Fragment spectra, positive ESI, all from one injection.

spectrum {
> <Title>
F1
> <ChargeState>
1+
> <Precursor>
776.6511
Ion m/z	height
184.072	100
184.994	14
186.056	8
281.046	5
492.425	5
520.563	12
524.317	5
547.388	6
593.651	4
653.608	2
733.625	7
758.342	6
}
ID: Lipid: PC O-36:0 (C44H90NO7P, [M+H]+). Retention 64.3 min.
Fragment ions: m/z 184.072 C9H12O4+•

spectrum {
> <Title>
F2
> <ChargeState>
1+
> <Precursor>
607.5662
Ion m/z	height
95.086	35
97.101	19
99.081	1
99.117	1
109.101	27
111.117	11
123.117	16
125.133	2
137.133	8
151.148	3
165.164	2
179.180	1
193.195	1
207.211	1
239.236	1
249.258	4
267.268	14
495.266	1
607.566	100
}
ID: Composition C39H75O4+; not identified further. Likely class: Glycerolipids. (p = 1.00). Retention 64.1 min.
Fragment ions: m/z 95.086 C7H11+; m/z 97.101 C7H13+; m/z 109.101 C8H13+; m/z 111.117 C8H15+; m/z 123.117 C9H15+; m/z 125.133 C9H17+; m/z 137.133 C10H17+; m/z 151.148 C11H19+; m/z 165.164 C12H21+; m/z 249.258 C18H33+; m/z 267.268 C18H35O+; m/z 607.566 C39H75O4+ precursor

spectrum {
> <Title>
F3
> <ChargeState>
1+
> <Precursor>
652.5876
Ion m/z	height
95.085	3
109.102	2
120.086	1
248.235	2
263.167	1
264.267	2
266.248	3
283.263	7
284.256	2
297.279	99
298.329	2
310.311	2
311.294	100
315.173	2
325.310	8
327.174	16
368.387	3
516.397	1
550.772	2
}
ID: Formula only (level 4): C40H74O5, [M+NH4]+. Retention 61.4 min.
Fragment ions: m/z 283.263 C18H35O2+; m/z 297.279 C19H37O2+; m/z 311.294 C20H39O2+; m/z 325.310 C21H41O2+

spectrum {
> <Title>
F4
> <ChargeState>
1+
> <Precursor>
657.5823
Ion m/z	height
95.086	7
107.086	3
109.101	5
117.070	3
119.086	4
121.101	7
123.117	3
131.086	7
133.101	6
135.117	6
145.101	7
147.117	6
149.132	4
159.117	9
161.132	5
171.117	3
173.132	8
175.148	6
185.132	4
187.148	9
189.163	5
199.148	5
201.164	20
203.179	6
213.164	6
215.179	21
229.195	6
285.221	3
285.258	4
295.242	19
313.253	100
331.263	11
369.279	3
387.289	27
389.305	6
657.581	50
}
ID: Composition C43H77O4+; not identified further. Likely class: Glycerolipids. (p = 1.00). Retention 62.8 min.
Fragment ions: m/z 95.086 C7H11+; m/z 109.101 C8H13+; m/z 119.086 C9H11+; m/z 121.101 C9H13+; m/z 131.086 C10H11+; m/z 133.101 C10H13+; m/z 135.117 C10H15+; m/z 145.101 C11H13+; m/z 147.117 C11H15+; m/z 159.117 C12H15+; m/z 161.132 C12H17+; m/z 173.132 C13H17+; m/z 175.148 C13H19+; m/z 187.148 C14H19+; m/z 189.163 C14H21+; m/z 199.148 C15H19+; m/z 201.164 C15H21+; m/z 203.179 C15H23+; m/z 213.164 C16H21+; m/z 215.179 C16H23+; m/z 229.195 C17H25+; m/z 285.258 C21H33+; m/z 295.242 C22H31+; m/z 313.253 C22H33O+; m/z 331.263 C22H35O2+; m/z 387.289 C25H39O3+; m/z 389.305 C25H41O3+; m/z 657.581 C43H77O4+ precursor

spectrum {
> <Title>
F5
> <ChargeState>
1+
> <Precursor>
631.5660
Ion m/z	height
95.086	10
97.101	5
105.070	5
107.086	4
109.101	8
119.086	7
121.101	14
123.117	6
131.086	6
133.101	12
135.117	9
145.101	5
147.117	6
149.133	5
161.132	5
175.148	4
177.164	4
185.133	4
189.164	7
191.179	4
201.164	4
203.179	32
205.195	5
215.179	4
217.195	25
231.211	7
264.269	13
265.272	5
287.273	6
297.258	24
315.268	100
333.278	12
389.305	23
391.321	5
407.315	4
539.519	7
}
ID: Composition C41H75O4+; not identified further. Likely class: Glycerolipids. (p = 0.93). Retention 61.8 min.
Fragment ions: m/z 95.086 C7H11+; m/z 97.101 C7H13+; m/z 105.070 C8H9+; m/z 109.101 C8H13+; m/z 119.086 C9H11+; m/z 121.101 C9H13+; m/z 123.117 C9H15+; m/z 131.086 C10H11+; m/z 133.101 C10H13+; m/z 135.117 C10H15+; m/z 145.101 C11H13+; m/z 147.117 C11H15+; m/z 149.133 C11H17+; m/z 161.132 C12H17+; m/z 175.148 C13H19+; m/z 189.164 C14H21+; m/z 191.179 C14H23+; m/z 203.179 C15H23+; m/z 205.195 C15H25+; m/z 215.179 C16H23+; m/z 217.195 C16H25+; m/z 231.211 C17H27+; m/z 287.273 C21H35+; m/z 297.258 C22H33+; m/z 315.268 C22H35O+; m/z 333.278 C22H37O2+; m/z 389.305 C25H41O3+; m/z 391.321 C25H43O3+; m/z 539.519 C38H67O+ (C3H8O3 lost)

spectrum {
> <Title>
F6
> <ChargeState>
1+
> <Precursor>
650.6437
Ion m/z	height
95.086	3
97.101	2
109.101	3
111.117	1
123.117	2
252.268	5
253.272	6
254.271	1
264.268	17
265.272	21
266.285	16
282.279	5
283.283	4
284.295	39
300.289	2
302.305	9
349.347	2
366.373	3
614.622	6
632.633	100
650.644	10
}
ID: Composition C42H84NO3+; not identified further. Likely class: Sphingolipids. (p = 1.00). Retention 63.5 min.
Fragment ions: m/z 252.268 C17H34N+; m/z 264.268 C18H34N+; m/z 266.285 C18H36N+; m/z 282.279 C18H36NO+; m/z 284.295 C18H38NO+; m/z 302.305 C18H40NO2+; m/z 614.622 C42H80NO+ (2 H2O lost); m/z 632.633 C42H82NO2+ (H2O lost); m/z 650.644 C42H84NO3+ precursor

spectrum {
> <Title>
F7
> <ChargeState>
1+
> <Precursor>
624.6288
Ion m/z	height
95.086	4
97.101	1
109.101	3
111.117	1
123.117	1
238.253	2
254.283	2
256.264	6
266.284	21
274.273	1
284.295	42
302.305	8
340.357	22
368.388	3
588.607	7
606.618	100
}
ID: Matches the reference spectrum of Cer 40:0;O2: C40H81NO3, ion [M+H]+. Belongs to ceramide. Retention 63.6 min.
Fragment ions: m/z 95.086 C7H11+; m/z 97.101 C7H13+; m/z 109.101 C8H13+; m/z 111.117 C8H15+; m/z 123.117 C9H15+; m/z 238.253 C16H32N+; m/z 254.283 C17H36N+; m/z 256.264 C16H34NO+; m/z 266.284 C18H36N+; m/z 274.273 C16H36NO2+; m/z 284.295 C18H38NO+; m/z 302.305 C18H40NO2+; m/z 340.357 C22H46NO+; m/z 368.388 C24H50NO+; m/z 588.607 C40H78NO+ (2 H2O lost); m/z 606.618 C40H80NO2+ (H2O lost)

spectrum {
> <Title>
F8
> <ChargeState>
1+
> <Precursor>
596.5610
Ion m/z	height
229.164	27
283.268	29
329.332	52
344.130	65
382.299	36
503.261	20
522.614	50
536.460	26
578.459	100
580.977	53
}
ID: No confident match or formula. Retention 60.5 min.

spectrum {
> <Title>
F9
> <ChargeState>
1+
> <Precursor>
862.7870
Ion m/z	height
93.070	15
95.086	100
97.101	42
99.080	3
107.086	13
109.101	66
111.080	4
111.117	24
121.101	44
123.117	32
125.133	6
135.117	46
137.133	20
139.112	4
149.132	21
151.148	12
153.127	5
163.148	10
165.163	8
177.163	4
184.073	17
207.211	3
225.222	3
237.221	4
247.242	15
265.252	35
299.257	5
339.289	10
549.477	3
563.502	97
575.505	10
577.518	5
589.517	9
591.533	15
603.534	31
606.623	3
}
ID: Level 3: TG 51:2 | C54H100O6 | [M+NH4]+. Retention 70.1 min.
Fragment ions: m/z 93.070 C7H9+; m/z 95.086 C7H11+; m/z 97.101 C7H13+; m/z 107.086 C8H11+; m/z 109.101 C8H13+; m/z 111.117 C8H15+; m/z 121.101 C9H13+; m/z 123.117 C9H15+; m/z 125.133 C9H17+; m/z 135.117 C10H15+; m/z 137.133 C10H17+; m/z 149.132 C11H17+; m/z 151.148 C11H19+; m/z 153.127 C10H17O+; m/z 163.148 C12H19+; m/z 165.163 C12H21+; m/z 237.221 C16H29O+; m/z 247.242 C18H31+; m/z 265.252 C18H33O+; m/z 299.257 C18H35O3+; m/z 339.289 C21H39O3+; m/z 563.502 C36H67O4+; m/z 575.505 C37H67O4+; m/z 577.518 C37H69O4+; m/z 589.517 C38H69O4+; m/z 591.533 C38H71O4+; m/z 603.534 C39H71O4+

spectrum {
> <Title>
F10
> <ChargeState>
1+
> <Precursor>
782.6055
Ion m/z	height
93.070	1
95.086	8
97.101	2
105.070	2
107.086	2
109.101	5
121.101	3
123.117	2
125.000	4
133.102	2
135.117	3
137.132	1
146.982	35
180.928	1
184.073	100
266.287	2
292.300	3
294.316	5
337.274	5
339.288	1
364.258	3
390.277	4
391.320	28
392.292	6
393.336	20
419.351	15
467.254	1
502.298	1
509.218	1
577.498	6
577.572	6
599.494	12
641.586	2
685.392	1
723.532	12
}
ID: Composition C45H85NO7P+; not identified further. Likely class: Glycerophospholipids. (p = 0.97). Retention 60.6 min.
Fragment ions: m/z 95.086 C7H11+; m/z 109.101 C8H13+; m/z 184.073 C5H15NO4P+; m/z 294.316 C20H40N+; m/z 337.274 C21H37O3+; m/z 391.320 C25H43O3+; m/z 392.292 C20H43NO4P+; m/z 393.336 C25H45O3+; m/z 419.351 C27H47O3+; m/z 577.572 C42H73+; m/z 723.532 C42H76O7P+ (C3H9N lost)

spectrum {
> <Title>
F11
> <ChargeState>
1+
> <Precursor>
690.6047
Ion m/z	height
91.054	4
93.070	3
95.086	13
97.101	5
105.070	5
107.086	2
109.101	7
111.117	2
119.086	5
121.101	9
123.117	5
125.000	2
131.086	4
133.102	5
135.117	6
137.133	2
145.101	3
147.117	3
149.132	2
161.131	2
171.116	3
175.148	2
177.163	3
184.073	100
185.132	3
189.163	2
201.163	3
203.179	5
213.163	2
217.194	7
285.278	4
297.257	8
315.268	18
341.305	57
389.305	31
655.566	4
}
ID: Level 3: DG 18:0_22:4 | C43H76O5 | [M+NH4]+. Retention 61.9 min.
Fragment ions: m/z 95.086 C7H11+; m/z 97.101 C7H13+; m/z 105.070 C8H9+; m/z 109.101 C8H13+; m/z 119.086 C9H11+; m/z 121.101 C9H13+; m/z 123.117 C9H15+; m/z 133.102 C10H13+; m/z 135.117 C10H15+; m/z 203.179 C15H23+; m/z 217.194 C16H25+; m/z 285.278 C18H37O2+; m/z 297.257 C22H33+; m/z 315.268 C22H35O+; m/z 341.305 C21H41O3+; m/z 389.305 C25H41O3+; m/z 655.566 C43H75O4+ (H2O + NH3 lost)

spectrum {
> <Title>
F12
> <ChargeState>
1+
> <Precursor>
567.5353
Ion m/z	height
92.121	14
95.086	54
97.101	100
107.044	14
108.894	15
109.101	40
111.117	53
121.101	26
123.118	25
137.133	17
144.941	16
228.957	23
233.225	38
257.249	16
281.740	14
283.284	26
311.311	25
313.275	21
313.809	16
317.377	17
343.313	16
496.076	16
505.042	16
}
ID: Composition C36H71O4+; not identified further. (p = 0.91). Retention 61.1 min.
Fragment ions: m/z 95.086 C7H11+; m/z 97.101 C7H13+; m/z 109.101 C8H13+; m/z 111.117 C8H15+; m/z 121.101 C9H13+; m/z 123.118 C9H15+; m/z 137.133 C10H17+

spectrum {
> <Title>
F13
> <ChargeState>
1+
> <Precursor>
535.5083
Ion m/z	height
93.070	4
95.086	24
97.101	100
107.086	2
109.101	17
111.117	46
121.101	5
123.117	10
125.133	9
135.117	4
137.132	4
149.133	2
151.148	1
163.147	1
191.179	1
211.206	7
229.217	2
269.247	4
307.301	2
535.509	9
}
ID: Tentative composition C35H67O3+. (p = 0.58). Retention 59.6 min.
Fragment ions: m/z 95.086 C7H11+; m/z 97.101 C7H13+; m/z 109.101 C8H13+; m/z 111.117 C8H15+; m/z 121.101 C9H13+; m/z 123.117 C9H15+; m/z 125.133 C9H17+; m/z 137.132 C10H17+; m/z 211.206 C14H27O+; m/z 269.247 C17H33O2+; m/z 535.509 C35H67O3+ precursor

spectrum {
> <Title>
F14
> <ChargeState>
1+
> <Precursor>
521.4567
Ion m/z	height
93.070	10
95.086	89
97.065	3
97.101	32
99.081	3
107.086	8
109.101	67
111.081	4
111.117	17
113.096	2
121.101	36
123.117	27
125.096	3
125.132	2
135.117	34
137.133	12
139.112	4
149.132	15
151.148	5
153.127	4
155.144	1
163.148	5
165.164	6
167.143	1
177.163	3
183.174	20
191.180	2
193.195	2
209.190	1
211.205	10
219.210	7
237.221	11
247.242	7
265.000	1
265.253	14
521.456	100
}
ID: Composition C33H61O4+; not identified further. Likely class: Glycerolipids. (p = 1.00). Retention 69.0 min.
Fragment ions: m/z 93.070 C7H9+; m/z 95.086 C7H11+; m/z 97.101 C7H13+; m/z 107.086 C8H11+; m/z 109.101 C8H13+; m/z 111.081 C7H11O+; m/z 111.117 C8H15+; m/z 121.101 C9H13+; m/z 123.117 C9H15+; m/z 135.117 C10H15+; m/z 137.133 C10H17+; m/z 139.112 C9H15O+; m/z 149.132 C11H17+; m/z 151.148 C11H19+; m/z 153.127 C10H17O+; m/z 163.148 C12H19+; m/z 165.164 C12H21+; m/z 183.174 C12H23O+; m/z 211.205 C14H27O+; m/z 219.210 C16H27+; m/z 237.221 C16H29O+; m/z 247.242 C18H31+; m/z 265.253 C18H33O+; m/z 521.456 C33H61O4+ precursor

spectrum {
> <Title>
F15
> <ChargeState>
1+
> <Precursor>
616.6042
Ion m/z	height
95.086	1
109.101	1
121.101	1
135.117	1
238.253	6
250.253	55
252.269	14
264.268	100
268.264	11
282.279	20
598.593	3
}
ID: Lipid: Cer 41:2;O2 (C41H79NO3, [M+H-H2O]+). Retention 61.5 min.
Fragment ions: m/z 238.253 C16H32N+; m/z 250.253 C17H32N+; m/z 252.269 C17H34N+; m/z 264.268 C18H34N+; m/z 268.264 C17H34NO+; m/z 282.279 C18H36NO+

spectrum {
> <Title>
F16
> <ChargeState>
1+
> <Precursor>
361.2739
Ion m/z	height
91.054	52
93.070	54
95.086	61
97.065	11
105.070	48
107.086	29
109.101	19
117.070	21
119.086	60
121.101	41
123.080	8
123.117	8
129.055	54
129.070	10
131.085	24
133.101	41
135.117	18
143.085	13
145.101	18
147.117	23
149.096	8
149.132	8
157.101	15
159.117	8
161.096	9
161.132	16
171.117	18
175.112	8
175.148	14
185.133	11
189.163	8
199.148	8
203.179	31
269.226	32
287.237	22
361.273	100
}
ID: Composition C23H37O3+; not identified further. (p = 1.00). Retention 62.3 min.
Fragment ions: m/z 91.054 C7H7+; m/z 93.070 C7H9+; m/z 95.086 C7H11+; m/z 97.065 C6H9O+; m/z 105.070 C8H9+; m/z 107.086 C8H11+; m/z 109.101 C8H13+; m/z 117.070 C9H9+; m/z 119.086 C9H11+; m/z 121.101 C9H13+; m/z 123.080 C8H11O+; m/z 123.117 C9H15+; m/z 129.055 C6H9O3+; m/z 129.070 C10H9+; m/z 131.085 C10H11+; m/z 133.101 C10H13+; m/z 135.117 C10H15+; m/z 143.085 C11H11+; m/z 145.101 C11H13+; m/z 147.117 C11H15+; m/z 149.096 C10H13O+; m/z 149.132 C11H17+; m/z 157.101 C12H13+; m/z 159.117 C12H15+; m/z 161.096 C11H13O+; m/z 161.132 C12H17+; m/z 171.117 C13H15+ (C10H22O3 lost); m/z 175.112 C12H15O+ (C11H22O2 lost); m/z 175.148 C13H19+ (C10H18O3 lost); m/z 185.133 C14H17+ (C9H20O3 lost); m/z 189.163 C14H21+ (C9H16O3 lost); m/z 199.148 C15H19+ (C8H18O3 lost); m/z 203.179 C15H23+ (C8H14O3 lost); m/z 269.226 C20H29+ (C3H8O3 lost); m/z 287.237 C20H31O+ (C3H6O2 lost); m/z 361.273 C23H37O3+ precursor

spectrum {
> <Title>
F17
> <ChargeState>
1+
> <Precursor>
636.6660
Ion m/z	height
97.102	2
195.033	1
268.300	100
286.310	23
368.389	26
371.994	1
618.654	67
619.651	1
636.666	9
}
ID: C42H86NO2+; most likely C42H85NO2 as [M+H]+. No structure assigned. (p = 1.00). Retention 66.2 min.
Chance of each structure for C42H85NO2 [M+H]+: N-[(2S,3R)-3-hydroxyoctadecan-2-yl]tetracosanamide, CCCCCCCCCCCCCCCCCCCCCCCC(=O)NC(C)C(O)CCCCCCCCCCCCCCC, p=0.52; N-(1-hydroxyoctadecan-2-yl)tetracosanamide, CCCCCCCCCCCCCCCCCCCCCCCC(=O)NC(CO)CCCCCCCCCCCCCCCC, p=0.05; not listed, p=0.43
Fragment ions: m/z 268.300 C18H38N+; m/z 286.310 C18H40NO+; m/z 368.389 C24H50NO+; m/z 618.654 C42H84NO+ (H2O lost); m/z 636.666 C42H86NO2+ precursor

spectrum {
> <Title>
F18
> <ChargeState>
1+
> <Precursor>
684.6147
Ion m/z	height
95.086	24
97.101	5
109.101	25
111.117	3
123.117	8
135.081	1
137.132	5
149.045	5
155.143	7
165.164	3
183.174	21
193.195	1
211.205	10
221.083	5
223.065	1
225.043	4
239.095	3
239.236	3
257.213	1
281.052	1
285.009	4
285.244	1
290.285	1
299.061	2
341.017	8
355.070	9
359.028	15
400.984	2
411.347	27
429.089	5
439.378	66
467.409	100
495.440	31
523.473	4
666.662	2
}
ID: triacylglycerol; TG 38:0; C41H78O6; [M+NH4]+. Retention 65.1 min.
Fragment ions: m/z 95.086 C7H11+; m/z 97.101 C7H13+; m/z 109.101 C8H13+; m/z 123.117 C9H15+; m/z 137.132 C10H17+; m/z 149.045 C5H9O5+; m/z 155.143 C10H19O+; m/z 183.174 C12H23O+; m/z 211.205 C14H27O+; m/z 411.347 C25H47O4+; m/z 439.378 C27H51O4+; m/z 467.409 C29H55O4+; m/z 495.440 C31H59O4+ (C10H23NO2 lost)

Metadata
Organism: Homo sapiens
Mass spectrometer: LTQ Orbitrap Velos
Strain: Calu-3
Extract: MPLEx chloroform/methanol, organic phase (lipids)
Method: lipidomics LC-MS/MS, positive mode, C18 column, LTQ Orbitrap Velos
Treatment: mock infection
Material: cultured lung cells, lipid extract
Time: 7 h
Data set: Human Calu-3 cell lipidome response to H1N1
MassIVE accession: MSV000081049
